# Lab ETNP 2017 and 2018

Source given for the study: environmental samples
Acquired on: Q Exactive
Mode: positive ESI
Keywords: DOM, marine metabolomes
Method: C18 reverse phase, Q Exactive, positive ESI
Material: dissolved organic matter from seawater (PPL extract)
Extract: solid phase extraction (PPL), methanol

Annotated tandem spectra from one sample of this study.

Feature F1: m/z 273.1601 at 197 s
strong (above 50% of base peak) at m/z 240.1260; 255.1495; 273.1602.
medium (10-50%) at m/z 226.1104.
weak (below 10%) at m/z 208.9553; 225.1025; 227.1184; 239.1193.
C16H21N2O2+; most likely C16H20N2O2 as [M+H]+. No structure assigned.
Peak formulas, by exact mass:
- 225.1025: C14H13N2O+
- 226.1104: C14H14N2O+•
- 227.1184: C14H15N2O+
- 240.1260: C15H16N2O+•
- 255.1495: C16H19N2O+
- 273.1602: C16H21N2O2+ (precursor)

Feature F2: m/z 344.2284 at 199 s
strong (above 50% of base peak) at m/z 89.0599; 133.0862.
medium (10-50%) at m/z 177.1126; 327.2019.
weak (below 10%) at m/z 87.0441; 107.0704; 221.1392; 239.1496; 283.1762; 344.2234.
Best structure, with high confidence: heptaethylene glycol, OCCOCCOCCOCCOCCOCCOCCO (C14H30O8, [M+NH4]+). Class: Organooxygen compounds.
Possible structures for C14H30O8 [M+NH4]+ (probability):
- 0.96 heptaethylene glycol, OCCOCCOCCOCCOCCOCCOCCO
- 0.04 other
Peak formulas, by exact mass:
- 89.0599: C4H9O2+ from *CCOCCO
- 133.0862: C6H13O3+ from *CCOCCOCCO
- 177.1126: C8H17O4+ from *CCOCCOCCOCCO
- 283.1762: C12H27O7+ from *OCCOCCOCCOCCOCCOCCO
- 327.2019: C14H31O8+

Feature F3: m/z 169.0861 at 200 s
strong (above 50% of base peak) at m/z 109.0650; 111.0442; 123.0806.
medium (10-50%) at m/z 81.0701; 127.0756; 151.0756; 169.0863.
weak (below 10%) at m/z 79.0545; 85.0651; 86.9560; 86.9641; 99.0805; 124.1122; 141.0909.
C9H13O3+; most likely C9H12O3 as [M+H]+. No structure assigned.
Possible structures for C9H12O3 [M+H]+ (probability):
- 0.13 3-methyl-2-(3-oxobutyl)-2H-furan-5-one, CC(=O)CCC1OC(=O)C=C1C
- 0.05 3,5-dimethyl-5-(2-oxopropyl)furan-2-one, CC(=O)CC1(C)C=C(C)C(=O)O1
- 0.04 CC(=O)CCC1=C(C)COC1=O (in silico)
- 0.78 other
Peak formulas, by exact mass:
- 79.0545: C6H7+
- 81.0701: C6H9+
- 85.0651: C5H9O+
- 99.0805: C6H11O+
- 109.0650: C7H9O+
- 111.0442: C6H7O2+
- 123.0806: C8H11O+
- 127.0756: C7H11O2+
- 151.0756: C9H11O2+
- 169.0863: C9H13O3+ (precursor)

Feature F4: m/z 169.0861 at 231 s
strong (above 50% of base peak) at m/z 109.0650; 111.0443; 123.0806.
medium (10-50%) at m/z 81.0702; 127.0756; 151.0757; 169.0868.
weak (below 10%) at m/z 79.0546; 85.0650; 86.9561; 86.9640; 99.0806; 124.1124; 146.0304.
Ion formula C9H13O3+; adduct and structure open.
Possible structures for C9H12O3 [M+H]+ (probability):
- 0.18 3-methyl-2-(3-oxobutyl)-2H-furan-5-one, CC(=O)CCC1OC(=O)C=C1C
- 0.04 Epoxyoxophorone, CC1(C)CC(=O)C2OC2(C)C1=O
- 0.03 2-(3-oxobutyl)cyclopentane-1,3-dione, CC(=O)CCC1C(=O)CCC1=O
- 0.03 CC(=O)CCC1=C(C)COC1=O (in silico)
- 0.72 other
Peak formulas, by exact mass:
- 79.0546: C6H7+
- 81.0702: C6H9+
- 85.0650: C5H9O+
- 99.0806: C6H11O+
- 109.0650: C7H9O+
- 111.0443: C6H7O2+
- 123.0806: C8H11O+
- 127.0756: C7H11O2+
- 151.0757: C9H11O2+
- 169.0868: C9H13O3+ (precursor)

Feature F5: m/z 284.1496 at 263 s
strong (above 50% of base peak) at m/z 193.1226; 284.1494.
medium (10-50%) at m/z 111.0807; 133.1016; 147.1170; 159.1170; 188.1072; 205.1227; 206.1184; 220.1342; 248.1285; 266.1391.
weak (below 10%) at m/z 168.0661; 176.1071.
Ion formula C14H22NO5+; adduct and structure open.
Peak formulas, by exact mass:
- 111.0807: C7H11O+
- 133.1016: C10H13+
- 147.1170: C11H15+
- 159.1170: C12H15+
- 168.0661: C8H10NO3+
- 176.1071: C11H14NO+
- 188.1072: C12H14NO+
- 193.1226: C12H17O2+
- 205.1227: C13H17O2+
- 206.1184: C12H16NO2+
- 220.1342: C13H18NO2+
- 248.1285: C14H18NO3+
- 266.1391: C14H20NO4+
- 284.1494: C14H22NO5+ (precursor)

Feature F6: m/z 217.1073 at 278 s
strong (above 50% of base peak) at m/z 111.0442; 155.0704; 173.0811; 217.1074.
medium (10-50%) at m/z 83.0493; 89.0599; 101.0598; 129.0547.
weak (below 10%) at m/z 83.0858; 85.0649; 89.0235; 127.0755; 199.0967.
Ion formula C10H17O5+; adduct and structure open.
Peak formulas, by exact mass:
- 83.0493: C5H7O+
- 89.0599: C4H9O2+
- 101.0598: C5H9O2+
- 111.0442: C6H7O2+
- 127.0755: C7H11O2+
- 129.0547: C6H9O3+
- 155.0704: C8H11O3+
- 173.0811: C8H13O4+
- 199.0967: C10H15O4+
- 217.1074: C10H17O5+ (precursor)

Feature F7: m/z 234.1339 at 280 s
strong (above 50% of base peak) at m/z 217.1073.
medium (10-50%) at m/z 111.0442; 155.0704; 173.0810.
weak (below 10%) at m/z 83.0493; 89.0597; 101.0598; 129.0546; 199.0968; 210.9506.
Ion formula C10H20NO5+; adduct and structure open.
Peak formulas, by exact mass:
- 111.0442: C6H7O2+
- 129.0546: C6H9O3+
- 155.0704: C8H11O3+
- 173.0810: C8H13O4+
- 199.0968: C10H15O4+
- 217.1073: C10H17O5+

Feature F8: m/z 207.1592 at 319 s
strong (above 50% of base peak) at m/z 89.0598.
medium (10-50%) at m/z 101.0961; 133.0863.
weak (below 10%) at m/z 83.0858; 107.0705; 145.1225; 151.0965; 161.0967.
Best structure, with high confidence: Triethylene glycol monobutyl ether, CCCCOCCOCCOCCO (C10H22O4, [M+H]+). Class: Organooxygen compounds.
Possible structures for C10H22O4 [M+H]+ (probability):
- 0.98 Triethylene glycol monobutyl ether, CCCCOCCOCCOCCO
- 0.02 other
Peak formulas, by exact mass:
- 83.0858: C6H11+
- 89.0598: C4H9O2+ from *CCOCCO
- 101.0961: C6H13O+ from *CCOCCCC
- 107.0705: C4H11O3+ from *OCCOCCO
- 133.0863: C6H13O3+ from *CCOCCOCCO
- 151.0965: C6H15O4+ from *OCCOCCOCCO

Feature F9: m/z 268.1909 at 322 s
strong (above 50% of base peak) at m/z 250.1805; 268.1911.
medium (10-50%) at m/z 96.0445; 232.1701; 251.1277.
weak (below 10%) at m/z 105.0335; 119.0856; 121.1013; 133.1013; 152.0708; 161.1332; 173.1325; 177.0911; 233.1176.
C15H26NO3+; most likely C15H25NO3 as [M+H]+. No structure assigned.
Peak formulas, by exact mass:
- 96.0445: C5H6NO+
- 105.0335: C7H5O+
- 119.0856: C9H11+
- 121.1013: C9H13+
- 133.1013: C10H13+
- 152.0708: C8H10NO2+
- 161.1332: C12H17+
- 173.1325: C13H17+
- 232.1701: C15H22NO+
- 250.1805: C15H24NO2+
- 268.1911: C15H26NO3+ (precursor)

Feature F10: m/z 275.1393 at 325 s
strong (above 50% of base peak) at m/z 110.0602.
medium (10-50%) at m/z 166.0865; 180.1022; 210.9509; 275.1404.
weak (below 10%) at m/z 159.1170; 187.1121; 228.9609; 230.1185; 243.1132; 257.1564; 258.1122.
Ion formula C15H19N2O3+; adduct and structure open.
Peak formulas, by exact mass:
- 110.0602: C6H8NO+
- 166.0865: C9H12NO2+
- 180.1022: C10H14NO2+
- 243.1132: C14H15N2O2+
- 258.1122: C15H16NO3+
- 275.1404: C15H19N2O3+ (precursor)

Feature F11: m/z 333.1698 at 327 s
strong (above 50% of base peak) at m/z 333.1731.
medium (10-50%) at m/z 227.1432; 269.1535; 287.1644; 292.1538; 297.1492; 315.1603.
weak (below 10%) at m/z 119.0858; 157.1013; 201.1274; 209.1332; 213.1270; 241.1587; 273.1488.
Unknown.

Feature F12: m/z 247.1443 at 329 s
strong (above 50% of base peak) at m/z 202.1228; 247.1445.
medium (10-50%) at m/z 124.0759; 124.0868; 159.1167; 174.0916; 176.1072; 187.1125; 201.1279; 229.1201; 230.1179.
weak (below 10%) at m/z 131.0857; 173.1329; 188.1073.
Ion formula C14H19N2O2+; adduct and structure open.
Peak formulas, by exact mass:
- 124.0759: C7H10NO+
- 131.0857: C10H11+
- 159.1167: C12H15+
- 173.1329: C13H17+
- 174.0916: C11H12NO+
- 176.1072: C11H14NO+
- 187.1125: C13H15O+
- 188.1073: C12H14NO+
- 202.1228: C13H16NO+
- 230.1179: C14H16NO2+
- 247.1445: C14H19N2O2+ (precursor)

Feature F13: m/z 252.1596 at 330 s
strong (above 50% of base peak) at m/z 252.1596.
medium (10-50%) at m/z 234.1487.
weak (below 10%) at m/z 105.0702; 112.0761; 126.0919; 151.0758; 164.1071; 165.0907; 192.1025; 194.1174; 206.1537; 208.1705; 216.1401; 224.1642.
Ion formula C14H22NO3+; adduct and structure open.
Peak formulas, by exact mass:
- 105.0702: C8H9+
- 112.0761: C6H10NO+
- 126.0919: C7H12NO+
- 151.0758: C9H11O2+
- 164.1071: C10H14NO+
- 165.0907: C10H13O2+
- 192.1025: C11H14NO2+
- 194.1174: C11H16NO2+
- 206.1537: C13H20NO+
- 208.1705: C13H22NO+
- 224.1642: C13H22NO2+
- 234.1487: C14H20NO2+
- 252.1596: C14H22NO3+ (precursor)

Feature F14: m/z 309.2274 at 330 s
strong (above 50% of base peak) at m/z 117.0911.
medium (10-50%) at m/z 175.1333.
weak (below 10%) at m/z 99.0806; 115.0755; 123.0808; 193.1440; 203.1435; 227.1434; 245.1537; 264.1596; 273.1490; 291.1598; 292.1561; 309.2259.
C15H33O6+; most likely C15H32O6 as [M+H]+. No structure assigned. Class: Organooxygen compounds.
Possible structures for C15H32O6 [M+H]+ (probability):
- 0.19 PPG (5), CC(O)COC(C)COC(C)COC(C)COC(C)CO
- 0.10 OCCCOCCCOCCCOCCCOCCCO
- 0.08 CC(O)COCC(C)OC(C)COCC(C)OC(C)CO
- 0.05 CC(O)COC(C)COCC(C)OCC(C)OCC(C)O
- 0.03 CC(O)COCC(C)OCC(C)OCC(C)OCC(C)O (in silico)
- 0.55 other
Peak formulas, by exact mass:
- 99.0806: C6H11O+
- 115.0755: C6H11O2+
- 117.0911: C6H13O2+
- 175.1333: C9H19O3+
- 309.2259: C15H33O6+ (precursor)

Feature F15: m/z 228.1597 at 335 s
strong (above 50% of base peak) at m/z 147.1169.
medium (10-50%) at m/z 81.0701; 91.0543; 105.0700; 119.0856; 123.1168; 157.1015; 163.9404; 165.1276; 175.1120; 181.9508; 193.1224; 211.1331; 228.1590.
Ion formula C12H22NO3+; adduct and structure open.
Peak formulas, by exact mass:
- 81.0701: C6H9+
- 91.0543: C7H7+
- 105.0700: C8H9+
- 119.0856: C9H11+
- 123.1168: C9H15+
- 147.1169: C11H15+
- 157.1015: C12H13+
- 165.1276: C11H17O+
- 175.1120: C12H15O+
- 193.1224: C12H17O2+
- 211.1331: C12H19O3+
- 228.1590: C12H22NO3+ (precursor)

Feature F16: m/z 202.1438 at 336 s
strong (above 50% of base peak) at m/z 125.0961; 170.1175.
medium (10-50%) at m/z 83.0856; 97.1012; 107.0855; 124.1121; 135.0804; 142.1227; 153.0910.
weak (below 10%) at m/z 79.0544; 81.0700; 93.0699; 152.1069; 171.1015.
Ion formula C10H20NO3+; adduct and structure open. Class: Fatty Acyls.
Peak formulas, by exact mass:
- 79.0544: C6H7+
- 83.0856: C6H11+
- 93.0699: C7H9+
- 97.1012: C7H13+
- 107.0855: C8H11+
- 124.1121: C8H14N+
- 125.0961: C8H13O+
- 135.0804: C9H11O+
- 142.1227: C8H16NO+
- 152.1069: C9H14NO+
- 153.0910: C9H13O2+
- 170.1175: C9H16NO2+

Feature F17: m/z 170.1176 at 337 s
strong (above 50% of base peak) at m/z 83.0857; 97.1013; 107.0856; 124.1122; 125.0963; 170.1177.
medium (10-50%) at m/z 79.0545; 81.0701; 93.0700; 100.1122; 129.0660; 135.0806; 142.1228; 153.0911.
Ion formula C9H16NO2+; adduct and structure open. Possibly formed in the source.
Peak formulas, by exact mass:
- 79.0545: C6H7+
- 81.0701: C6H9+
- 83.0857: C6H11+
- 93.0700: C7H9+
- 97.1013: C7H13+
- 100.1122: C6H14N+
- 107.0856: C8H11+
- 124.1122: C8H14N+
- 125.0963: C8H13O+
- 135.0806: C9H11O+
- 142.1228: C8H16NO+
- 153.0911: C9H13O2+
- 170.1177: C9H16NO2+ (precursor)

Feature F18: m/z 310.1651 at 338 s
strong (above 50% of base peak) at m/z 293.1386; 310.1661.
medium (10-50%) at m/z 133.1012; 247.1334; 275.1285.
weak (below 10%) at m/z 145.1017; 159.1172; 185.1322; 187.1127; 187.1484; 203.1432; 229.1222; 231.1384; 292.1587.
Ion formula C16H24NO5+; adduct and structure open.
Peak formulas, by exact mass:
- 133.1012: C10H13+
- 145.1017: C11H13+
- 185.1322: C14H17+
- 187.1127: C13H15O+
- 187.1484: C14H19+
- 203.1432: C14H19O+
- 229.1222: C15H17O2+
- 231.1384: C15H19O2+
- 247.1334: C15H19O3+
- 275.1285: C16H19O4+
- 293.1386: C16H21O5+
- 310.1661: C16H24NO5+ (precursor)

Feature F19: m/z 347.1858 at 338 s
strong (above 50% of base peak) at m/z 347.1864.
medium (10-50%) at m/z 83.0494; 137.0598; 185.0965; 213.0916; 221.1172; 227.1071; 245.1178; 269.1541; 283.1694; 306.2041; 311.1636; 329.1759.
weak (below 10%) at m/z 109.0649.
Ion formula C20H27O5+; adduct and structure open.
Peak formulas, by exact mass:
- 83.0494: C5H7O+
- 109.0649: C7H9O+
- 137.0598: C8H9O2+
- 185.0965: C13H13O+
- 213.0916: C14H13O2+
- 221.1172: C13H17O3+
- 227.1071: C15H15O2+
- 245.1178: C15H17O3+
- 269.1541: C18H21O2+
- 283.1694: C19H23O2+
- 311.1636: C20H23O3+
- 329.1759: C20H25O4+
- 347.1864: C20H27O5+ (precursor)

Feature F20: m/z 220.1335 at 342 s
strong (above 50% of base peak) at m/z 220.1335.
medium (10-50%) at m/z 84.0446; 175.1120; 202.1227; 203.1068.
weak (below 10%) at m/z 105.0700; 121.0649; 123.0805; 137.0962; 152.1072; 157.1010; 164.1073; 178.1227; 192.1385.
Ion formula C13H18NO2+; adduct and structure open.
Peak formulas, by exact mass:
- 84.0446: C4H6NO+
- 105.0700: C8H9+
- 121.0649: C8H9O+
- 123.0805: C8H11O+
- 137.0962: C9H13O+
- 152.1072: C9H14NO+
- 157.1010: C12H13+
- 164.1073: C10H14NO+
- 175.1120: C12H15O+
- 178.1227: C11H16NO+
- 192.1385: C12H18NO+
- 202.1227: C13H16NO+
- 203.1068: C13H15O2+
- 220.1335: C13H18NO2+ (precursor)

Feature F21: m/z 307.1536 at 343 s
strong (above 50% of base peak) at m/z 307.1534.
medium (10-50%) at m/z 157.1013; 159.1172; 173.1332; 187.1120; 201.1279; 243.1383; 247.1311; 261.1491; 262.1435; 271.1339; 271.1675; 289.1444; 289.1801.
Ion formula C17H23O5+; adduct and structure open.
Peak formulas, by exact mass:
- 157.1013: C12H13+
- 159.1172: C12H15+
- 173.1332: C13H17+
- 187.1120: C13H15O+
- 201.1279: C14H17O+
- 243.1383: C16H19O2+
- 261.1491: C16H21O3+
- 271.1339: C17H19O3+
- 289.1444: C17H21O4+
- 307.1534: C17H23O5+ (precursor)

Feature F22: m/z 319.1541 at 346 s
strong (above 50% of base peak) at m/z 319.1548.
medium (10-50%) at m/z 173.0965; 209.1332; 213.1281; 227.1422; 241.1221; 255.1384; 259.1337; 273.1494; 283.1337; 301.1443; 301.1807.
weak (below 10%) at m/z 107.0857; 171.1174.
Ion formula C18H23O5+; adduct and structure open.
Peak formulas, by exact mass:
- 107.0857: C8H11+
- 171.1174: C13H15+
- 173.0965: C12H13O+
- 209.1332: C16H17+
- 213.1281: C15H17O+
- 241.1221: C16H17O2+
- 255.1384: C17H19O2+
- 259.1337: C16H19O3+
- 273.1494: C17H21O3+
- 283.1337: C18H19O3+
- 301.1443: C18H21O4+
- 319.1548: C18H23O5+ (precursor)

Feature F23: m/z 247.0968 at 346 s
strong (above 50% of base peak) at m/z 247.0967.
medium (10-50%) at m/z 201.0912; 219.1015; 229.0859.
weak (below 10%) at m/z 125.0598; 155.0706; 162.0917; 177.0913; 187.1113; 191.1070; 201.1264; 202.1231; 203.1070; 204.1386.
Ion formula C14H15O4+; adduct and structure open.
Peak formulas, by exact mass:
- 125.0598: C7H9O2+
- 155.0706: C8H11O3+
- 177.0913: C11H13O2+
- 191.1070: C12H15O2+
- 201.0912: C13H13O2+
- 203.1070: C13H15O2+
- 219.1015: C13H15O3+
- 229.0859: C14H13O3+
- 247.0967: C14H15O4+ (precursor)

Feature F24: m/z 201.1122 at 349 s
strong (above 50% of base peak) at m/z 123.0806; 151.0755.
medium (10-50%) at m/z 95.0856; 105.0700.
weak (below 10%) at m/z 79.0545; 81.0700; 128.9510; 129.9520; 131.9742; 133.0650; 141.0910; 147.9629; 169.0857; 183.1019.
Ion formula C10H17O4+; adduct and structure open.
Peak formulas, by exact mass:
- 79.0545: C6H7+
- 81.0700: C6H9+
- 95.0856: C7H11+
- 105.0700: C8H9+
- 123.0806: C8H11O+
- 133.0650: C9H9O+
- 141.0910: C8H13O2+
- 151.0755: C9H11O2+
- 183.1019: C10H15O3+

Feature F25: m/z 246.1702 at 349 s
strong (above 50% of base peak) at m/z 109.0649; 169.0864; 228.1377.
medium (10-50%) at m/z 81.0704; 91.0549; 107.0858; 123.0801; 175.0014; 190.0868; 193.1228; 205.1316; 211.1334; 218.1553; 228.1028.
Ion formula C12H24NO4+; adduct and structure open.
Peak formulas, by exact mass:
- 81.0704: C6H9+
- 91.0549: C7H7+
- 107.0858: C8H11+
- 109.0649: C7H9O+
- 123.0801: C8H11O+
- 169.0864: C9H13O3+
- 193.1228: C12H17O2+
- 211.1334: C12H19O3+

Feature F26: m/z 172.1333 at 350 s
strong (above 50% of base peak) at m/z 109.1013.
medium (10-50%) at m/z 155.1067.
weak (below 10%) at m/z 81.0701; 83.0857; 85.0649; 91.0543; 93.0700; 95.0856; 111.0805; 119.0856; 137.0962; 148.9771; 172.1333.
C9H18NO2+; most likely C9H14O2 as [M+NH4]+. No structure assigned.
Peak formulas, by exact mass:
- 81.0701: C6H9+
- 83.0857: C6H11+
- 95.0856: C7H11+
- 109.1013: C8H13+
- 111.0805: C7H11O+
- 119.0856: C9H11+
- 137.0962: C9H13O+
- 155.1067: C9H15O2+
- 172.1333: C9H18NO2+ (precursor)

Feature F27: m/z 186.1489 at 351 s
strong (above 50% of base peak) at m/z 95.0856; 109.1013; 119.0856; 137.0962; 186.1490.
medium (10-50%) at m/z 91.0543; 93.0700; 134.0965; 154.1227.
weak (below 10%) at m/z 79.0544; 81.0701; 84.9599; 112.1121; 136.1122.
Ion formula C10H20NO2+; adduct and structure open.
Peak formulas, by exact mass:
- 79.0544: C6H7+
- 81.0701: C6H9+
- 91.0543: C7H7+
- 93.0700: C7H9+
- 95.0856: C7H11+
- 109.1013: C8H13+
- 112.1121: C7H14N+
- 119.0856: C9H11+
- 134.0965: C9H12N+
- 136.1122: C9H14N+
- 137.0962: C9H13O+
- 154.1227: C9H16NO+
- 186.1490: C10H20NO2+ (precursor)

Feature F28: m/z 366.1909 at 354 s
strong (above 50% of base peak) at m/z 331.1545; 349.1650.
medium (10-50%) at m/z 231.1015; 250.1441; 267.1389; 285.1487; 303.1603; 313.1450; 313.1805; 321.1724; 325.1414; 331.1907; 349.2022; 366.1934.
Ion formula C19H28NO6+; adduct and structure open.
Peak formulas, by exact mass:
- 231.1015: C14H15O3+
- 250.1441: C14H20NO3+
- 267.1389: C18H19O2+
- 285.1487: C18H21O3+
- 303.1603: C18H23O4+
- 313.1450: C19H21O4+
- 331.1545: C19H23O5+
- 349.1650: C19H25O6+
- 366.1934: C19H28NO6+ (precursor)

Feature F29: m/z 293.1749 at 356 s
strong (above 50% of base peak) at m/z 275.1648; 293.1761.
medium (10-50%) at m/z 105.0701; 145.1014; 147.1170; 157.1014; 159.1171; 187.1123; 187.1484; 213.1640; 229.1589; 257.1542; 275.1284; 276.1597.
Ion formula C17H25O4+; adduct and structure open.
Possible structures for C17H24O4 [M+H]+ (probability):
- 0.07 CC1CC2OC(=O)C3(C)CCCC(C)(C23)C12CCC(=O)O2
- 0.03 C=CCC1C(=O)OC2OC3(C)CCC4C(C)CCC1C24O3
- 0.90 other
Peak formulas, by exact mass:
- 105.0701: C8H9+
- 145.1014: C11H13+
- 147.1170: C11H15+
- 157.1014: C12H13+
- 159.1171: C12H15+
- 187.1123: C13H15O+
- 187.1484: C14H19+
- 213.1640: C16H21+
- 229.1589: C16H21O+
- 257.1542: C17H21O2+
- 275.1648: C17H23O3+
- 293.1761: C17H25O4+ (precursor)

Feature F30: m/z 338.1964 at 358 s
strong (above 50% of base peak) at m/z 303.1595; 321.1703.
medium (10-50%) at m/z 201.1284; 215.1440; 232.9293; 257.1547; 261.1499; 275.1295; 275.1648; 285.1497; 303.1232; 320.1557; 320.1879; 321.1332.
C18H28NO5+; most likely C18H24O5 as [M+NH4]+. No structure assigned.
Peak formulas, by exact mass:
- 201.1284: C14H17O+
- 215.1440: C15H19O+
- 257.1547: C17H21O2+
- 275.1648: C17H23O3+
- 285.1497: C18H21O3+
- 303.1595: C18H23O4+
- 321.1703: C18H25O5+

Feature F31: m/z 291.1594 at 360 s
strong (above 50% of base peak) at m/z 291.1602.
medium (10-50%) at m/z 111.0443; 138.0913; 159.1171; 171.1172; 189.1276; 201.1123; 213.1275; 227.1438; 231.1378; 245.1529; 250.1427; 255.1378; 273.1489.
Ion formula C17H23O4+; adduct and structure open.
Peak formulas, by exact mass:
- 111.0443: C6H7O2+
- 159.1171: C12H15+
- 171.1172: C13H15+
- 189.1276: C13H17O+
- 201.1123: C10H17O4+
- 213.1275: C15H17O+
- 227.1438: C16H19O+
- 231.1378: C15H19O2+
- 255.1378: C17H19O2+
- 273.1489: C17H21O3+
- 291.1602: C17H23O4+ (precursor)

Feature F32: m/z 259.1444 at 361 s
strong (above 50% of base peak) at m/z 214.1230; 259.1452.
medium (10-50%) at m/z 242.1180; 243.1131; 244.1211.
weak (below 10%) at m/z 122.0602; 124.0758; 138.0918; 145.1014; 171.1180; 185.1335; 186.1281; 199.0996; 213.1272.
Ion formula C15H19N2O2+; adduct and structure open.
Peak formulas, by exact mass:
- 122.0602: C7H8NO+
- 124.0758: C7H10NO+
- 138.0918: C8H12NO+
- 145.1014: C11H13+
- 171.1180: C13H15+
- 185.1335: C14H17+
- 186.1281: C13H16N+
- 214.1230: C14H16NO+
- 242.1180: C15H16NO2+
- 243.1131: C14H15N2O2+
- 244.1211: C14H16N2O2+•
- 259.1452: C15H19N2O2+ (precursor)

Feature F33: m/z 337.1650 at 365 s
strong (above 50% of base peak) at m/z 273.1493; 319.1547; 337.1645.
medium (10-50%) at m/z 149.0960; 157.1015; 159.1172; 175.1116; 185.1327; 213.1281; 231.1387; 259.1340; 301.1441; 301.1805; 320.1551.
Ion formula C18H25O6+; adduct and structure open.
Peak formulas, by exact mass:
- 149.0960: C10H13O+
- 157.1015: C12H13+
- 159.1172: C12H15+
- 175.1116: C12H15O+
- 185.1327: C14H17+
- 213.1281: C15H17O+
- 231.1387: C15H19O2+
- 259.1340: C16H19O3+
- 273.1493: C17H21O3+
- 301.1441: C18H21O4+
- 319.1547: C18H23O5+
- 337.1645: C18H25O6+ (precursor)
